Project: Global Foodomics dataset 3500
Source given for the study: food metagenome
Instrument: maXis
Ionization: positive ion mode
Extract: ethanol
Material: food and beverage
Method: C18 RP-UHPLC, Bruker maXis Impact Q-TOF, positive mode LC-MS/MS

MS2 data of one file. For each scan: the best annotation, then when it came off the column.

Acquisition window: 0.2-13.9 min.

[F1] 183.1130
80.049 (5, C5H6N+), 81.057 (10), 96.080 (14, C6H10N+ (loss of C3H5NO2)), 109.076 (100, C6H9N2+ (loss of C3H6O2)), 110.081 (18), 137.107 (78, C8H13N2+ (loss of CH2O2)), 138.107 (6), 165.101 (22, C9H13N2O+ (loss of H2O)), 166.103 (4), 183.111 (3, C9H15N2O2+ (precursor))
Call: Ion C9H15N2O2+, likely [M+H]+ of C9H14N2O2; structure open. Likely class: Azoles. Elutes at 0.5 min.

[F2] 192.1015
106.066 (6, C7H8N+ (loss of C4H6O2)), 108.081 (24, C7H10N+ (loss of C4H4O2)), 122.060 (13, C7H8NO+ (loss of C4H6O)), 134.061 (34, C8H8NO+ (loss of C3H6O)), 135.043 (7), 139.064 (5), 150.090 (50, C9H12NO+ (loss of C2H2O)), 151.095 (9), 181.075 (32), 192.102 (100, C11H14NO2+ (precursor))
Call: Ion formula C11H14NO2+; adduct and structure open. Likely class: Pyridines and derivatives. Elutes at 2.6 min.

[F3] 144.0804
91.054 (19, C7H7+ (loss of C3H3N)), 103.053 (12), 115.054 (61, C9H7+ (loss of CH3N)), 116.060 (13), 117.058 (46, C8H7N+•), 118.064 (6), 127.053 (8), 128.051 (11), 142.065 (15), 144.080 (100, C10H10N+ (precursor))
Call: Ion formula C10H10N+; adduct and structure open. Likely class: Indoles and derivatives. Elutes at 1.3 min.

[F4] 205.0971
115.054 (21, C9H7+ (loss of C2H6N2O2)), 117.058 (18), 118.065 (100, C8H8N+ (*c1c[nH]c2ccccc12)), 130.065 (23, C9H8N+ indolylmethyl (quinolinium)), 132.080 (33, C9H10N+ (*Cc1c[nH]c2ccccc12)), 142.065 (29, C10H8N+ (loss of CH5NO2)), 143.073 (55, C10H9N+•), 144.080 (48), 146.059 (82, C9H8NO+ (loss of C2H5NO)), 170.061 (19, C11H8NO+ (loss of H2O + NH3))
Call: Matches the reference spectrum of Tryptophan. Formula C11H12N2O2, ion [M+H]+, structure NC(Cc1c[nH]c2ccccc12)C(=O)O. Compound class: Organoheterocyclic compounds / Indoles and derivatives. Elutes at 0.9 min.

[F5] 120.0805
77.039 (11, C6H5+ (loss of C2H5N)), 81.035 (5), 91.055 (43, C7H7+ (loss of CH3N)), 95.051 (7), 102.045 (14), 103.054 (100, C8H7+ (loss of NH3)), 104.057 (11), 105.045 (11), 118.067 (5), 120.081 (29, C8H10N+ (precursor))
Call: Ion formula C8H10N+; adduct and structure open. Elutes at 0.5 min.

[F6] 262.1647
85.028 (97, C4H5O2+), 86.097 (15, C5H12N+), 87.033 (12), 131.057 (20), 144.102 (25, C7H14NO2+), 145.049 (25, C6H9O4+), 182.119 (26), 200.128 (100, C10H18NO3+ (loss of C2H6O2)), 228.123 (27, C11H18NO4+ (loss of CH6O)), 262.164 (35, C12H24NO5+ (precursor))
Call: Lipid: CAR 5:0;O (C12H23NO5, [M+H]+). Elutes at 0.4 min.

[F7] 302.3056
88.076 (7), 106.085 (7), 284.295 (14, C18H38NO+ (loss of H2O)), 302.305 (100, C18H40NO2+ (precursor))
Call: Ion formula C18H40NO2+; adduct and structure open. Elutes at 6.4 min.

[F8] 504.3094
81.070 (3), 93.070 (4), 95.085 (7, C7H11+), 107.086 (4), 109.101 (6, C8H13+), 121.102 (5), 184.073 (14), 332.295 (5, C22H38NO+), 363.290 (100, C23H39O3+), 364.293 (28)
Call: Ion formula C25H47NO7P+; adduct and structure open. Likely class: Glycerophospholipids. Elutes at 6.9 min.
